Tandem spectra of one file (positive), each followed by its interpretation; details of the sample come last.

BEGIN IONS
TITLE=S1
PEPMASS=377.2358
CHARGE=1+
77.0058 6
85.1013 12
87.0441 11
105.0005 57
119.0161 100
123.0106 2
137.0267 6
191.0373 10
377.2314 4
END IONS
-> Ion C19H37O5S+, likely [M+H]+ of C19H36O5S; structure open. RT 648 s.
Assigned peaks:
- 77.0058: C2H5OS+
- 85.1013: C6H13+
- 87.0441: C4H7O2+
- 105.0005: C3H5O2S+
- 119.0161: C4H7O2S+
- 137.0267: C4H9O3S+
- 191.0373: C7H11O4S+ loss of C12H26O
- 377.2314: precursor

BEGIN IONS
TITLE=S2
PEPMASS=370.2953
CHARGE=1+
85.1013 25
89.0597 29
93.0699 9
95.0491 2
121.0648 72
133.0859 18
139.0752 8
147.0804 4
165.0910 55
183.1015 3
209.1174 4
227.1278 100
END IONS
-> Ion C21H40NO4+, likely [M+NH4]+ of C21H36O4; structure open. RT 643 s.
Possible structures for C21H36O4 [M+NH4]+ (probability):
- 29% CCCCCCC(C)(C)c1ccc(OCCOCCOCCO)cc1
- 71% other
Assigned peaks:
- 85.1013: C6H13+
- 93.0699: C7H9+
- 121.0648: C8H9O+
- 139.0752: C8H11O2+
- 147.0804: C10H11O+
- 165.0910: C10H13O2+
- 227.1278: C12H19O4+ loss of C9H21N

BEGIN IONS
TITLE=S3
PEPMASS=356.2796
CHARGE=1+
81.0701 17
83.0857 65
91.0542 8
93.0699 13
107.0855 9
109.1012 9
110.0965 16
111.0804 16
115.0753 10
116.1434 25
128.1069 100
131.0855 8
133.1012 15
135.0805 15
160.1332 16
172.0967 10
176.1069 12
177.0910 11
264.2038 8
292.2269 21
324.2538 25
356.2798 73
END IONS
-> The ion is C20H38NO4+. RT 648 s.
Assigned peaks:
- 81.0701: C6H9+
- 83.0857: C6H11+
- 91.0542: C7H7+
- 93.0699: C7H9+
- 107.0855: C8H11+
- 109.1012: C8H13+
- 110.0965: C7H12N+
- 111.0804: C7H11O+
- 115.0753: C6H11O2+
- 116.1434: C7H18N+
- 128.1069: C7H14NO+
- 131.0855: C10H11+
- 133.1012: C10H13+
- 135.0805: C9H11O+
- 160.1332: C8H18NO2+ loss of C12H20O2
- 172.0967: C8H14NO3+ loss of C12H24O
- 176.1069: C11H14NO+ loss of C9H24O3
- 177.0910: C11H13O2+ loss of C9H25NO2
- 292.2269: C18H30NO2+ loss of C2H8O2
- 324.2538: C19H34NO3+ loss of CH4O
- 356.2798: precursor

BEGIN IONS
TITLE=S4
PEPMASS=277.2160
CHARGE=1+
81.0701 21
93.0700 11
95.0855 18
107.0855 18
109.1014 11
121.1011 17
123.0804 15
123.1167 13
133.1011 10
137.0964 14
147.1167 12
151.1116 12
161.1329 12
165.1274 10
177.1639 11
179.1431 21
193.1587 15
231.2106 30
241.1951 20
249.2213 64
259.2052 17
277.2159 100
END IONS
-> The ion is C18H29O2+. RT 646 s.
Assigned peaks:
- 81.0701: C6H9+ loss of C12H20O2
- 93.0700: C7H9+ loss of C11H20O2
- 95.0855: C7H11+ loss of C11H18O2
- 107.0855: C8H11+ loss of C10H18O2
- 109.1014: C8H13+ loss of C10H16O2
- 121.1011: C9H13+ loss of C9H16O2
- 123.0804: C8H11O+ loss of C10H18O
- 123.1167: C9H15+ loss of C9H14O2
- 133.1011: C10H13+ loss of C8H16O2
- 137.0964: C9H13O+ loss of C9H16O
- 147.1167: C11H15+ loss of C7H14O2
- 151.1116: C10H15O+ loss of C8H14O
- 161.1329: C12H17+ loss of C6H12O2
- 165.1274: C11H17O+ loss of C7H12O
- 177.1639: C13H21+ loss of C5H8O2
- 179.1431: C12H19O+ loss of C6H10O
- 193.1587: C13H21O+ loss of C5H8O
- 231.2106: C17H27+ loss of CH2O2
- 241.1951: C18H25+ loss of 2 H2O
- 249.2213: C17H29O+ loss of CO
- 259.2052: C18H27O+ loss of H2O
- 277.2159: precursor

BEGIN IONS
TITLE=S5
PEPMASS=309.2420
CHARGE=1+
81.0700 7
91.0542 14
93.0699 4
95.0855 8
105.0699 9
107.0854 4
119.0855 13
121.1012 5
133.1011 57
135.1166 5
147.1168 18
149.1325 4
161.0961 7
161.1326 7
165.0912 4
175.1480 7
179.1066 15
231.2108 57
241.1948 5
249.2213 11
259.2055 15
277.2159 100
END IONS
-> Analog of Methyl jasmonate (CCC=CCC1C(=O)CCC1CC(=O)OC); mass difference +84.0939, +C6H12. So [M+H]+ of C19H32O3. The scaffold is a hypothesis. RT 650 s.
Assigned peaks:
- 81.0700: C6H9+
- 91.0542: C7H7+
- 93.0699: C7H9+
- 95.0855: C7H11+
- 105.0699: C8H9+
- 107.0854: C8H11+
- 119.0855: C9H11+ loss of C10H22O3
- 121.1012: C9H13+ loss of C10H20O3
- 133.1011: C10H13+ loss of C9H20O3
- 147.1168: C11H15+ loss of C8H18O3
- 149.1325: C11H17+ loss of C8H16O3
- 161.1326: C12H17+ loss of C7H16O3
- 165.0912: C10H13O2+ loss of C9H20O
- 175.1480: C13H19+ loss of C6H14O3
- 231.2108: C17H27+ loss of C2H6O3
- 249.2213: C17H29O+ loss of C2H4O2
- 259.2055: C18H27O+ loss of CH6O2
- 277.2159: C18H29O2+ loss of CH4O

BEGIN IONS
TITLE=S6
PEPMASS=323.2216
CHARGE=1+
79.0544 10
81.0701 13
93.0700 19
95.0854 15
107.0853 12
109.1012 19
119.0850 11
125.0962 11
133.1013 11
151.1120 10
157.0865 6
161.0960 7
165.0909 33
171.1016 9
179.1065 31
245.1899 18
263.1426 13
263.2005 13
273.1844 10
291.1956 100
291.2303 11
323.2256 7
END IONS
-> Ion C19H31O4+, likely [M+H]+ of C19H30O4; structure open. RT 647 s.
Assigned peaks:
- 79.0544: C6H7+
- 81.0701: C6H9+
- 93.0700: C7H9+
- 95.0854: C7H11+
- 107.0853: C8H11+
- 109.1012: C8H13+
- 119.0850: C9H11+
- 125.0962: C8H13O+ loss of C11H18O3
- 133.1013: C10H13+ loss of C9H18O4
- 151.1120: C10H15O+ loss of C9H16O3
- 157.0865: C8H13O3+ loss of C11H18O
- 161.0960: C11H13O+ loss of C8H18O3
- 165.0909: C10H13O2+ loss of C9H18O2
- 171.1016: C9H15O3+ loss of C10H16O
- 179.1065: C11H15O2+ loss of C8H16O2
- 245.1899: C17H25O+ loss of C2H6O3
- 263.2005: C17H27O2+ loss of C2H4O2
- 273.1844: C18H25O2+ loss of CH6O2
- 291.1956: C18H27O3+ loss of CH4O

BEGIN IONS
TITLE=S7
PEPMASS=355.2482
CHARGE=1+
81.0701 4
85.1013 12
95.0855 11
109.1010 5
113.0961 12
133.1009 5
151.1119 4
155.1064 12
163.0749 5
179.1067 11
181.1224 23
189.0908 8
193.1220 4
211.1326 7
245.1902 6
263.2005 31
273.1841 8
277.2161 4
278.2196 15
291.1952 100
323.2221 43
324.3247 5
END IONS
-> Ion C20H35O5+, likely [M+H]+ of C20H34O5; structure open. RT 647 s.
Assigned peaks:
- 85.1013: C6H13+
- 95.0855: C7H11+
- 109.1010: C8H13+
- 113.0961: C7H13O+
- 133.1009: C10H13+
- 155.1064: C9H15O2+
- 163.0749: C10H11O2+ loss of C10H24O3
- 179.1067: C11H15O2+ loss of C9H20O3
- 181.1224: C11H17O2+ loss of C9H18O3
- 189.0908: C12H13O2+ loss of C8H22O3
- 211.1326: C12H19O3+ loss of C8H16O2
- 245.1902: C17H25O+ loss of C3H10O4
- 263.2005: C17H27O2+ loss of C3H8O3
- 273.1841: C18H25O2+ loss of C2H10O3
- 291.1952: C18H27O3+ loss of C2H8O2
- 323.2221: C19H31O4+ loss of CH4O

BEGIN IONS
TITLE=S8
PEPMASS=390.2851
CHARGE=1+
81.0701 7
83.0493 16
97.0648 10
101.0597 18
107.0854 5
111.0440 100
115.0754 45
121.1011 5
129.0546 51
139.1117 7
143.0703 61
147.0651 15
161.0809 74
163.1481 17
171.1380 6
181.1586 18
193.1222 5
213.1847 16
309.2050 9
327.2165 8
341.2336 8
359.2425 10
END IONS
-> Ion C20H40NO6+, likely [M+NH4]+ of C20H36O6; structure open. RT 648 s.
Assigned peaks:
- 81.0701: C6H9+
- 83.0493: C5H7O+
- 97.0648: C6H9O+
- 101.0597: C5H9O2+
- 107.0854: C8H11+
- 111.0440: C6H7O2+
- 115.0754: C6H11O2+
- 121.1011: C9H13+
- 129.0546: C6H9O3+
- 139.1117: C9H15O+
- 143.0703: C7H11O3+
- 147.0651: C6H11O4+
- 161.0809: C7H13O4+
- 163.1481: C12H19+
- 171.1380: C10H19O2+
- 181.1586: C12H21O+
- 193.1222: C12H17O2+ loss of C8H23NO4
- 213.1847: C13H25O2+ loss of C7H15NO4
- 309.2050: C18H29O4+ loss of C2H11NO2
- 327.2165: C18H31O5+ loss of C2H9NO
- 341.2336: C19H33O5+ loss of CH7NO
- 359.2425: C19H35O6+ loss of CH5N

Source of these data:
Source given for the study: environmental samples
MS platform: Q Exactive
Study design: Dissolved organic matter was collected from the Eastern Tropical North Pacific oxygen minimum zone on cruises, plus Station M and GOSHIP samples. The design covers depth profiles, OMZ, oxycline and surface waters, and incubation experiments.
Extract: solid phase extraction (PPL), methanol
Material: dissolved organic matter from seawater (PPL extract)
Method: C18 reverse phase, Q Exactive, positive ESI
Dataset: Lab ETNP 2017 and 2018
